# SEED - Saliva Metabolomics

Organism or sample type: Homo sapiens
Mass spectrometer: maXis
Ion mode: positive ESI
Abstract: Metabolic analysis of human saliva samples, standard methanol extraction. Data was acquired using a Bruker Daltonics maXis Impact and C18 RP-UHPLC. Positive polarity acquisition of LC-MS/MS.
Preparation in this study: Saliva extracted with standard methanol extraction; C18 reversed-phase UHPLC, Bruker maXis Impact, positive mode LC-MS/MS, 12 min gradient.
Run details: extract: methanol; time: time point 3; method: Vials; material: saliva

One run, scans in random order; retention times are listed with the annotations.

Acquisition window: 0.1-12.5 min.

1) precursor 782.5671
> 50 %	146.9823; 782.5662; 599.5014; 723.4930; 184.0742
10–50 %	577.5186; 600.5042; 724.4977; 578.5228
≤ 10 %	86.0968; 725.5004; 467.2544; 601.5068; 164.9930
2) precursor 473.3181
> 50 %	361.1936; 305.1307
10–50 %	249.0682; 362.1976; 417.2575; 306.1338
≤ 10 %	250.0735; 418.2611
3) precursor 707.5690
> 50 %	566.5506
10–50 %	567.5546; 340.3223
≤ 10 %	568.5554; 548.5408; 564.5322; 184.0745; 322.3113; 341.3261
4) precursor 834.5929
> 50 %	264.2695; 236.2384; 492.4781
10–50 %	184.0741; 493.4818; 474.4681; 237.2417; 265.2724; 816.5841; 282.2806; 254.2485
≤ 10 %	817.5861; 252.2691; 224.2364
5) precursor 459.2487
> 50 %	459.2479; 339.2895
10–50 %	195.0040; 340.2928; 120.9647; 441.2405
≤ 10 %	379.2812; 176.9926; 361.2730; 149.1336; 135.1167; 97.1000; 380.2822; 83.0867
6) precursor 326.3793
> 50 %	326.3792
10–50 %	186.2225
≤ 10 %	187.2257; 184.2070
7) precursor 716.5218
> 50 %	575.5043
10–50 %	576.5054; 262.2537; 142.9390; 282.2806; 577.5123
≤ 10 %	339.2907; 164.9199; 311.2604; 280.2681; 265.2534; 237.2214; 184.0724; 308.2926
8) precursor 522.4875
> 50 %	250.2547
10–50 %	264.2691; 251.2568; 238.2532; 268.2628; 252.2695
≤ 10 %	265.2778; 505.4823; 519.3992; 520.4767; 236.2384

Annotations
1 (782.5671): C42H82NNaO8P+; most likely C42H82NO8P as [M+Na]+. No structure assigned. Likely class: Glycerophospholipids. Retention 8.9 min.
Assigned peaks: 782.5662 C42H82NNaO8P+ (precursor); 723.4930 C39H73NaO8P+ (C3H9N lost); 467.2544 C23H41NaO6P+; 164.9930 C2H7NaO5P+; 146.9823 C2H5NaO4P+; 86.0968 C5H12N+
2 (473.3181): C29H46O3P+; most likely C29H45O3P as [M+H]+. No structure assigned. Retention 9.1 min.
Assigned peaks: 417.2575 C25H38O3P+ (C4H8 lost); 361.1936 C21H30O3P+ (C8H16 lost); 305.1307 C17H22O3P+ (C12H24 lost); 249.0682 C13H14O3P+
Possible structures for C29H45O3P [M+H]+ (probability): 0.25 CC(C)(C)c1ccc(OP(C)(=O)Oc2ccc(C(C)(C)C)cc2C(C)(C)C)c(C(C)(C)C)c1; 0.14 bis(2,4-ditert-butylphenyl) methyl phosphite, COP(Oc1ccc(C(C)(C)C)cc1C(C)(C)C)Oc1ccc(C(C)(C)C)cc1C(C)(C)C; 0.11 Cc1cc(C(C)(C)C)c(OP(O)Oc2ccc(C(C)(C)C)cc2C(C)(C)C)c(C(C)(C)C)c1; 0.50 other
3 (707.5690): [M+H]+ of PE-Cer 36:0;O3, C38H79N2O7P. Retention 8.2 min.
Assigned peaks: 566.5506 C36H72NO3+ (C2H8NO4P lost); 548.5408 C36H70NO2+ (C2H10NO5P lost); 340.3223 C21H42NO2+
4 (834.5929): Level 3: related to Hex2Cer 34:1;O2, with -C2H4 (-28.0313 Da). Ion C44H84NO13+, neutral C44H83NO13. Treat the relationship as a lead only. Retention 8.9 min.
Assigned peaks: 816.5841 C44H82NO12+ (H2O lost); 492.4781 C32H62NO2+; 474.4681 C32H60NO+; 282.2806 C18H36NO+; 264.2695 C18H34N+; 254.2485 C16H32NO+; 252.2691 C17H34N+; 236.2384 C16H30N+
5 (459.2487): Tentative: LPA 18:1 (C21H41O7P, [M+Na]+). (lysophosphatidic acid). Retention 7.2 min.
Assigned peaks: 459.2479 C21H41NaO7P+ (precursor); 441.2405 C21H39NaO6P+ (H2O lost); 379.2812 C21H40NaO4+ (HPO3 lost); 361.2730 C21H38NaO3+ (H3PO4 lost); 339.2895 C19H40NaO3+ (C2HO4P lost); 195.0040 C3H9NaO6P+; 176.9926 C3H7NaO5P+
6 (326.3793): Didecyl-dimethylammonium, CCCCCCCCCC[N+](C)(C)CCCCCCCCCC or a close isomer (C22H48N, [M]+). Likely class: Organonitrogen compounds. Retention 7.2 min.
Assigned peaks: 326.3792 C22H48N+ (precursor); 186.2225 C12H28N+ (C10H20 lost); 184.2070 C12H26N+ (C10H22 lost)
Possible structures for C22H48N [M]+ (probability): 0.96 Didecyl-dimethylammonium, CCCCCCCCCC[N+](C)(C)CCCCCCCCCC; 0.04 other
7 (716.5218): [M+H]+ of PE 34:2, C39H74NO8P (rule-based lipid annotation). Retention 9.3 min.
Assigned peaks: 575.5043 C37H67O4+ (C2H8NO4P lost); 339.2907 C21H39O3+; 311.2604 C19H35O3+; 282.2806 C18H36NO+; 265.2534 C18H33O+; 262.2537 C18H32N+; 237.2214 C16H29O+
8 (522.4875): [M+H]+ of Cer 33:2;O2, C33H63NO3. Retention 10.0 min.
Assigned peaks: 268.2628 C17H34NO+; 264.2691 C18H34N+; 252.2695 C17H34N+; 250.2547 C17H32N+; 238.2532 C16H32N+; 236.2384 C16H30N+
